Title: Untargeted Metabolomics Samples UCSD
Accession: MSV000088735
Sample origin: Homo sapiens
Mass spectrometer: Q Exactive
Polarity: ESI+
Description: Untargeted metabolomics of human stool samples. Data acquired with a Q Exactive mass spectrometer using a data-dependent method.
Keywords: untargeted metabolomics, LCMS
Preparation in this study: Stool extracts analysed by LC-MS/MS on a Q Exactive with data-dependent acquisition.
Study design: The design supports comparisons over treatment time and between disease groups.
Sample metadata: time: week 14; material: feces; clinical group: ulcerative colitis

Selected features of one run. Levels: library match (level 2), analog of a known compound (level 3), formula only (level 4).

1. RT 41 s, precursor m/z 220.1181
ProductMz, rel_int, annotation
60.0449, 172, 
69.0703, 37, C5H9+
70.0291, 33, C3H4NO+
72.0447, 71, C3H6NO+
72.0811, 109, 
73.0287, 33, C3H5O2+
85.0649, 91, C5H9O+
86.0966, 96, C5H12N+
90.0551, 999, C3H8NO2+
90.9767, 53, 
91.0584, 43, 
98.0238, 68, C4H4NO2+
103.0755, 78, C5H11O2+
111.0443, 123, 
116.0345, 134, C4H6NO3+
124.0761, 99, C7H10NO+
127.0394, 78, 
132.1023, 227, 
142.0865, 61, C7H12NO2+
146.0603, 35, 
159.1129, 87, 
173.1290, 48, 
174.0552, 74, 
175.0872, 49, 
184.0973, 233, C9H14NO3+
202.0504, 36, 
202.1079, 356, C9H16NO4+
220.1183, 395, C9H18NO5+ precursor
Annotation: Tentative: pantothenic acid (C9H17NO5, [M+H]+), CC(C)(CO)C(O)C(=O)NCCC(=O)O, or a close isomer. Class: Organic oxygen compounds / Organooxygen compounds.

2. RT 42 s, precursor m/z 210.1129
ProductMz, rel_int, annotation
55.0547, 182, C4H7+
59.0496, 41, C3H7O+
83.0493, 97, C5H7O+
86.0965, 31, 
87.0442, 83, C4H7O2+
89.0598, 32, 
101.0599, 377, C5H9O2+
108.0810, 31, 
110.0602, 851, C6H8NO+
111.0635, 53, 
124.0760, 27, 
163.0865, 28, 
164.0710, 34, C9H10NO2+
164.0823, 27, 
164.1070, 28, 
166.0866, 40, C9H12NO2+
169.0963, 40, 
170.0813, 157, C8H12NO3+
175.0870, 36, 
184.1198, 139, 
189.0075, 47, 
192.0657, 26, 
192.1024, 45, C11H14NO2+
193.0977, 211, 
193.1341, 39, 
194.0814, 26, 
194.1014, 29, 
210.1129, 999, C11H16NO3+ precursor
Annotation: Ion formula C11H16NO3+; adduct and structure open. (p = 0.99).
Ranked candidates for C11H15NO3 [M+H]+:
- 5-(4-methyl-2-oxo-1-pyridinyl)pentanoic acid, Cc1ccn(CCCCC(=O)O)c(=O)c1 0.06
- 5-(3-methyl-2-oxo-1-pyridinyl)pentanoic acid, Cc1cccn(CCCCC(=O)O)c1=O 0.04
- none of these 0.90

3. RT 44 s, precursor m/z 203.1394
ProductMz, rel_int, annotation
70.0654, 33, 
72.0811, 199, C4H10N+
84.0809, 157, C5H10N+
86.0965, 999, C5H12N+
87.0999, 48, 
100.0758, 35, 
112.0759, 38, 
120.0811, 41, C8H10N+
126.0552, 44, C6H8NO2+
132.0116, 53, 
132.1021, 136, C6H14NO2+
138.0553, 46, 
144.0658, 30, 
168.1382, 40, 
169.0861, 30, 
186.1131, 32, 
203.1389, 35, C9H19N2O3+ precursor
Annotation: Ion C9H19N2O3+, likely [M+H]+ of C9H18N2O3; structure open. Class: Carboxylic acids and derivatives. (p = 0.94).
Ranked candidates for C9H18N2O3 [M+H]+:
- Ala-Ile, CCC(C)C(NC(=O)C(C)N)C(=O)O 0.13
- Ala-Leu, CC(C)CC(NC(=O)C(C)N)C(=O)O 0.04
- none of these 0.83

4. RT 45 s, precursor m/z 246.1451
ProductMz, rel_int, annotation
56.0500, 128, C3H6N+
61.0111, 39, 
70.0655, 76, C4H8N+
72.0811, 47, C4H10N+
84.0809, 37, 
86.0966, 999, C5H12N+
87.0554, 225, C3H7N2O+
87.0999, 40, 
100.0758, 34, 
104.0529, 296, 
115.0504, 173, C4H7N2O2+
116.0708, 477, C5H10NO2+
132.1022, 639, C6H14NO2+
133.1056, 40, 
142.0866, 35, 
143.1182, 158, C7H15N2O+
184.0970, 34, 
189.1238, 156, C8H17N2O3+
199.1083, 45, C9H15N2O3+
201.1026, 42, 
201.1237, 83, C9H17N2O3+
224.9272, 40, 
Annotation: Ion C10H20N3O4+, likely [M+H]+ of C10H19N3O4; structure open. Class: Carboxylic acids and derivatives. (p = 0.98).
Ranked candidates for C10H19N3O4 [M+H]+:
- Gly-Gly-Ile, CCC(C)C(NC(=O)CNC(=O)CN)C(=O)O 0.11
- Gly-Gly-Leu, CC(C)CC(NC(=O)CNC(=O)CN)C(=O)O 0.07
- none of these 0.82

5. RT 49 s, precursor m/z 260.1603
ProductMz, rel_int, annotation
55.0548, 40, C4H7+
70.0655, 84, C4H8N+
72.0811, 143, C4H10N+
74.0967, 54, C4H12N+
81.0338, 60, C5H5O+
83.0605, 71, C4H7N2+
84.0445, 116, C4H6NO+
84.0809, 62, C5H10N+
86.0966, 774, C5H12N+
87.0999, 77, 
95.0604, 60, C5H7N2+
101.0598, 152, C5H9O2+
101.0711, 999, C4H9N2O+
112.0871, 39, 
121.0651, 41, C8H9O+
129.0661, 407, C5H9N2O2+
132.1022, 845, C6H14NO2+
133.1057, 64, 
182.1294, 67, C9H16N3O+
183.1132, 247, C9H15N2O2+
186.0225, 64, 
198.0764, 51, 
198.1129, 74, C10H16NO3+
233.0919, 233, 
238.9753, 59, 
242.1388, 52, 
242.1500, 285, C11H20N3O3+
243.1342, 112, C11H19N2O4+
Annotation: Ion C11H22N3O4+, likely [M+H]+ of C11H21N3O4; structure open. (p = 0.95)

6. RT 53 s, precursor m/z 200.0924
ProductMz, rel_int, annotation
67.0546, 38, 
91.0543, 50, C7H7+
93.0700, 40, 
95.0492, 80, C6H7O+
109.0651, 101, C7H9O+
111.0806, 69, C7H11O+
112.0760, 38, 
113.0599, 91, C6H9O2+
114.0664, 57, 
123.0444, 232, C7H7O2+
123.0794, 51, 
128.9510, 130, 
131.9746, 104, 
135.9459, 47, 
137.0602, 439, C8H9O2+
138.0635, 43, 
146.9615, 42, 
154.0865, 39, 
155.0706, 78, C8H11O3+
156.1021, 91, C8H14NO2+
158.9616, 38, 
159.9694, 42, 
165.0549, 999, C9H9O3+
166.0582, 98, 
182.0817, 62, C9H12NO3+
183.0657, 901, C9H11O4+
184.0690, 95, 
200.0924, 195, C9H14NO4+ precursor
Annotation: Ion formula C9H14NO4+; adduct and structure open. (p = 0.95)

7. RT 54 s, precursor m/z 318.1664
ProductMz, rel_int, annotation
72.0811, 37, 
84.0445, 172, C4H6NO+
84.0809, 49, C5H10N+
86.0966, 493, C5H12N+
96.0445, 91, C5H6NO+
102.0551, 365, C4H8NO2+
124.0396, 263, C6H6NO2+
130.0503, 50, C5H8NO3+
132.1022, 378, C6H14NO2+
141.0662, 937, C6H9N2O2+
142.0502, 52, C6H8NO3+
142.0696, 62, 
143.1182, 82, C7H15N2O+
159.0766, 999, C6H11N2O3+
160.0798, 58, 
170.0452, 40, C7H8NO4+
173.1288, 55, C8H17N2O2+
187.0718, 597, C7H11N2O4+
188.0754, 53, 
189.1238, 49, C8H17N2O3+
197.1292, 58, C10H17N2O2+
243.1341, 100, C11H19N2O4+
301.1186, 33, 
Annotation: Ion C13H24N3O6+, likely [M+H]+ of C13H23N3O6; structure open. (p = 0.98)

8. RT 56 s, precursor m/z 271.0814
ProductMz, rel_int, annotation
95.0492, 117, C6H7O+
101.0234, 288, C4H5O3+
111.0443, 70, C6H7O2+
116.0708, 189, 
123.0442, 183, C7H7O2+
127.0393, 437, C6H7O3+
129.1025, 68, 
137.0601, 164, C8H9O2+
139.0395, 79, C7H7O3+
141.0551, 118, C7H9O3+
151.0392, 461, C8H7O3+
153.0548, 238, C8H9O3+
165.0549, 999, C9H9O3+
166.0585, 90, 
169.0498, 204, C8H9O4+
179.0706, 417, C10H11O3+
181.0499, 126, C9H9O4+
183.0656, 534, C9H11O4+
193.0500, 403, C10H9O4+
195.0658, 114, C10H11O4+
207.0656, 441, C11H11O4+
211.0606, 123, C10H11O5+
225.0759, 618, C11H13O5+
235.0603, 553, C12H11O5+
236.0632, 75, 
243.0863, 147, C11H15O6+
253.0708, 485, C12H13O6+
271.0812, 168, C12H15O7+ precursor
Annotation: Ion formula C12H15O7+; adduct and structure open. (p = 1.00)

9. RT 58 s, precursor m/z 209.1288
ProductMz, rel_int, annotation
55.0546, 25, 
59.0496, 24, 
87.0441, 67, C4H7O2+
93.0699, 25, 
95.0856, 31, C7H11+
110.0603, 63, C6H8NO+
124.0759, 41, C7H10NO+
136.1125, 33, C9H14N+
150.0914, 26, 
151.0394, 28, 
162.0551, 144, 
163.0582, 84, 
163.1231, 26, 
164.0707, 68, C9H10NO2+
164.1072, 278, C10H14NO+
165.1104, 26, 
167.0816, 30, C8H11N2O2+
168.0659, 22, 
181.1342, 78, C10H17N2O+
191.1183, 552, C11H15N2O+
192.1023, 681, C11H14NO2+
193.1058, 76, 
209.1288, 999, C11H17N2O2+ precursor
Annotation: Ion formula C11H17N2O2+; adduct and structure open. (p = 0.94)

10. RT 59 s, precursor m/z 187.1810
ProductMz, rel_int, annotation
57.0704, 74, C4H9+
85.0649, 75, C5H9O+
86.0965, 999, C5H12N+
87.0999, 52, 
103.1231, 92, C5H15N2+
114.0915, 45, C6H12NO+
170.1541, 395, C10H20NO+
171.1574, 43, 
187.1809, 563, C10H23N2O+ precursor
Annotation: Ion formula C10H23N2O+; adduct and structure open. (p = 1.00)

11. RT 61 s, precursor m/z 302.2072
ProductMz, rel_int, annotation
70.0654, 144, C4H8N+
72.0811, 204, C4H10N+
74.0602, 36, 
84.0809, 182, C5H10N+
86.0966, 824, C5H12N+
87.1000, 48, 
114.0666, 69, C4H8N3O+
116.0708, 999, C5H10NO2+
118.0865, 79, C5H12NO2+
128.0711, 35, 
129.1025, 47, C6H13N2O+
130.0865, 79, C6H12NO2+
142.0865, 41, C7H12NO2+
145.0975, 119, C6H13N2O2+
152.0457, 82, C6H6N3O2+
159.1129, 560, C7H15N2O2+
160.1165, 39, 
170.1538, 36, 
173.0923, 83, C7H13N2O3+
185.1655, 207, C10H21N2O+
187.1084, 77, C8H15N2O3+
187.1810, 52, C10H23N2O+
189.1238, 51, C8H17N2O3+
199.1810, 211, C11H23N2O+
213.1599, 87, C11H21N2O2+
241.1908, 44, C13H25N2O2+
243.1707, 64, C12H23N2O3+
284.1308, 40, 
Annotation: Ion C14H28N3O4+, likely [M+H]+ of C14H27N3O4; structure open. Class: Polypeptides. (p = 0.93)

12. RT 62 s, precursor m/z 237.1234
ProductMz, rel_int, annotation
84.0809, 44, C5H10N+
89.0597, 33, 
120.0810, 773, C8H10N+
121.0844, 57, 
146.0603, 35, 
147.0681, 39, 
148.0760, 60, C9H10NO+
166.0865, 999, C9H12NO2+
167.0897, 98, 
191.1183, 59, C11H15N2O+
192.0659, 867, C10H10NO3+
193.0694, 43, 
218.0924, 115, 
219.1494, 45, 
237.1236, 83, C12H17N2O3+ precursor
Annotation: Ion formula C12H17N2O3+; adduct and structure open. Class: Carboxylic acids and derivatives. (p = 1.00).
Ranked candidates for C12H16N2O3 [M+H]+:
- Ala-phe, CC(N)C(=O)NC(Cc1ccccc1)C(=O)O 0.29
- 2-(ethylcarbamoylamino)-3-phenylpropanoic acid, CCNC(=O)NC(Cc1ccccc1)C(=O)O 0.08
- beta-Ala-Phe, NCCC(=O)NC(Cc1ccccc1)C(=O)O 0.03
- none of these 0.60

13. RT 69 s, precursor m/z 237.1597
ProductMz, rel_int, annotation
68.0499, 40, 
84.0446, 122, C4H6NO+
84.0810, 999, C5H10N+
85.0843, 74, 
86.0966, 50, C5H12N+
87.0442, 69, C4H7O2+
89.0598, 79, 
91.0542, 72, C7H7+
98.0602, 43, C5H8NO+
104.0530, 71, 
114.0552, 264, C5H8NO2+
120.0811, 171, C8H10N+
133.0862, 45, 
137.1080, 76, C8H13N2+
142.0503, 519, 
144.0659, 161, 
146.0636, 53, 
150.0586, 60, 
164.0710, 51, C9H10NO2+
166.0864, 42, C9H12NO2+
174.0585, 46, 
183.9126, 40, 
192.0673, 60, 
202.1232, 324, C13H16NO+
213.9232, 60, 
219.1496, 110, C13H19N2O+
221.1287, 193, C12H17N2O2+
237.1599, 588, C13H21N2O2+ precursor
Annotation: Ion formula C13H21N2O2+; adduct and structure open. (p = 0.90)

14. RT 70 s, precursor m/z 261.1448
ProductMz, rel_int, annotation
84.0446, 350, C4H6NO+
86.0602, 31, C4H8NO+
86.0966, 999, C5H12N+
87.0999, 54, 
130.0503, 156, C5H8NO3+
132.1023, 750, C6H14NO2+
133.1056, 48, 
142.0502, 36, C6H8NO3+
198.1131, 161, C10H16NO3+
244.1182, 139, C11H18NO5+
261.1448, 169, C11H21N2O5+ precursor
Annotation: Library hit: gamma-Glutamylleucine; C11H20N2O5; [M+H]+; CC(C)CC(NC(=O)CCC(N)C(=O)O)C(=O)O. Regioisomers cannot be ruled out by MS2. Belongs to Organic acids and derivatives > Carboxylic acids and derivatives.

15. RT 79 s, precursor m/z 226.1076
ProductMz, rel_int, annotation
55.0548, 156, C4H7+
83.0494, 51, C5H7O+
90.9768, 43, 
101.0599, 278, C5H9O2+
126.0553, 737, C6H8NO2+
127.0586, 41, 
136.0762, 47, C8H10NO+
137.0795, 72, 
226.1076, 999, C11H16NO4+ precursor
Annotation: Ion formula probably C11H16NO4+. (p = 0.63)

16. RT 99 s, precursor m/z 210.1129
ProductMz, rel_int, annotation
55.0547, 13, 
64.0163, 13, 
69.0703, 50, C5H9+
73.0287, 31, C3H5O2+
73.0652, 18, C4H9O+
79.0545, 11, 
86.0966, 27, C5H12N+
87.0443, 41, C4H7O2+
89.0599, 15, 
91.8921, 13, 
95.0605, 73, 
96.0445, 342, C5H6NO+
97.0648, 16, 
104.8704, 11, 
107.0704, 15, C4H11O3+
108.0810, 12, 
110.0602, 31, C6H8NO+
127.0745, 11, 
151.0393, 21, C8H7O3+
164.1074, 13, 
175.0970, 13, 
183.1497, 12, 
192.1023, 27, C11H14NO2+
193.0981, 19, 
193.1343, 35, 
194.1179, 18, 
210.1129, 999, C11H16NO3+ precursor
Annotation: Ion formula C11H16NO3+; adduct and structure open. (p = 0.99).
Ranked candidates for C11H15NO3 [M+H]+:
- 6-(4-oxo-1-pyridinyl)hexanoic acid, O=C(O)CCCCCn1ccc(=O)cc1 0.10
- 6-pyridin-3-yloxyhexanoic acid, O=C(O)CCCCCOc1cccnc1 0.07
- none of these 0.83

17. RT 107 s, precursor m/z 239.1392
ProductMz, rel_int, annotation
70.0655, 52, C4H8N+
73.0287, 36, 
84.0809, 191, C5H10N+
84.9598, 36, 
89.0598, 214, 
90.9766, 32, 
130.0867, 143, C6H12NO2+
133.0863, 80, 
134.0604, 93, C8H8NO+
134.0968, 893, C9H12N+
138.0917, 32, 
140.0711, 121, C7H10NO2+
151.0868, 52, C8H11N2O+
152.0708, 999, C8H10NO2+
153.0743, 74, 
169.0976, 77, C8H13N2O2+
195.1233, 40, 
197.1289, 419, C10H17N2O2+
216.9503, 40, 
221.1286, 38, 
239.1390, 621, C12H19N2O3+ precursor
Annotation: Ion formula C12H19N2O3+; adduct and structure open. (p = 0.93).
Ranked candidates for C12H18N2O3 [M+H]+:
- CC(=O)NC(CCCCn1cccc1)C(=O)O (in silico) 0.13
- CCCC(=O)NCc1c(O)c(=O)cc(C)n1C 0.05
- none of these 0.82

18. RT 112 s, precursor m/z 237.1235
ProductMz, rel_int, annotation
86.0965, 65, C5H12N+
87.0442, 42, C4H7O2+
88.0393, 32, 
89.0598, 97, 
90.9767, 106, 
104.0707, 175, C4H10NO2+
105.0741, 114, 
106.0748, 96, 
108.0446, 35, 
118.0320, 90, 
120.0810, 639, C8H10N+
121.0842, 47, 
133.0866, 48, 
166.0865, 953, C9H12NO2+
167.0898, 102, 
176.0945, 45, 
191.1183, 81, C11H15N2O+
192.1022, 35, 
196.0954, 37, 
213.9232, 70, 
219.1130, 999, C12H15N2O2+
220.0968, 53, C12H14NO3+
220.1166, 118, 
221.0560, 44, 
221.1285, 41, 
227.0227, 41, 
237.1232, 341, C12H17N2O3+ precursor
Annotation: Ion C12H17N2O3+, likely [M+H]+ of C12H16N2O3; structure open. (p = 0.94)

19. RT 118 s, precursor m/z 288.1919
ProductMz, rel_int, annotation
69.0702, 44, C5H9+
70.0655, 93, C4H8N+
72.0811, 307, C4H10N+
75.0556, 87, C2H7N2O+
84.0810, 73, C5H10N+
86.0966, 626, C5H12N+
90.9766, 79, 
110.0714, 61, C5H8N3+
116.0707, 135, C5H10NO2+
117.0742, 84, 
118.0864, 77, C5H12NO2+
127.0393, 60, C6H7O3+
128.1073, 219, C7H14NO+
129.1025, 999, C6H13N2O+
130.1059, 50, 
130.1230, 112, C7H16NO+
132.1023, 217, C6H14NO2+
143.1182, 892, C7H15N2O+
144.1023, 40, 
144.1215, 93, 
156.1023, 60, C8H14NO2+
157.0974, 150, C7H13N2O2+
157.1337, 51, C8H17N2O+
165.0550, 48, 
171.1129, 152, C8H15N2O2+
220.9347, 43, 
271.0810, 77, 
271.1651, 53, C13H23N2O4+
Annotation: Ion C13H26N3O4+, likely [M+H]+ of C13H25N3O4; structure open. (p = 0.95).
Ranked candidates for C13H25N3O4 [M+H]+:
- Gly-Ile-Val, CCC(C)C(NC(=O)CN)C(=O)NC(C(=O)O)C(C)C 0.07
- Gly-Val-Ile, CCC(C)C(NC(=O)C(NC(=O)CN)C(C)C)C(=O)O 0.06
- none of these 0.87

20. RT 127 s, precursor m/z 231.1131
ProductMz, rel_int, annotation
72.0811, 190, 
74.0240, 66, C2H4NO2+
86.0965, 32, 
102.0550, 32, C4H8NO2+
114.0552, 65, 
130.0654, 160, C9H8N+ indolylmethyl (quinolinium)
132.1022, 59, 
144.0811, 202, C10H10N+
146.0603, 122, C9H8NO+
146.0968, 34, 
154.0654, 60, C11H8N+
157.0890, 32, 
158.0966, 999, C11H12N+
159.0998, 107, 
168.0810, 171, C12H10N+
168.1021, 57, 
185.1076, 37, C12H13N2+
188.0710, 288, C11H10NO2+
189.0746, 31, 
214.0866, 282, C13H12NO2+
215.0902, 43, 
231.1130, 187, C13H15N2O2+ precursor
Annotation: Putatively Tetrahydroharman-3-carboxylic acid (C13H14N2O2, [M+H]+): CC1NC(C(=O)O)Cc2c1[nH]c1ccccc21

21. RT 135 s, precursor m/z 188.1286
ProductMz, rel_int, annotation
69.0702, 43, C5H9+
82.0653, 35, 
83.0856, 41, C6H11+
95.0856, 74, C7H11+
96.0444, 59, C5H6NO+
96.0808, 55, C6H10N+
97.0649, 38, 
110.0602, 132, C6H8NO+
110.0966, 456, C7H12N+
111.0999, 38, 
138.0917, 999, C8H12NO+
139.0949, 90, 
140.1073, 135, C8H14NO+
156.1020, 459, C8H14NO2+
157.1053, 42, 
170.1177, 552, C9H16NO2+
171.1210, 57, 
Annotation: Ion C9H18NO3+, likely [M+H]+ of C9H17NO3; structure open. (p = 0.99)

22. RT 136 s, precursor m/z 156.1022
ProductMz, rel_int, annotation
55.0548, 30, C4H7+
58.0656, 15, C3H8N+
67.0546, 32, C5H7+
69.0702, 191, C5H9+
78.9972, 31, 
82.0653, 25, C5H8N+
83.0857, 25, C6H11+
93.0700, 55, C7H9+
95.0856, 182, C7H11+
96.0444, 16, C5H6NO+
97.0077, 45, 
97.0649, 158, C6H9O+
98.0600, 27, C5H8NO+
98.0965, 48, C6H12N+
106.9921, 160, 
110.0603, 80, C6H8NO+
110.0966, 99, C7H12N+
111.0554, 31, 
111.0806, 87, C7H11O+
111.9685, 15, 
125.0028, 151, 
126.0916, 99, C7H12NO+
126.9559, 17, 
128.1073, 33, C7H14NO+
138.0917, 168, C8H12NO+
139.0757, 110, C8H11O2+
139.0950, 15, 
156.1021, 999, C8H14NO2+ precursor
Annotation: Ion formula C8H14NO2+; adduct and structure open. (p = 1.00)
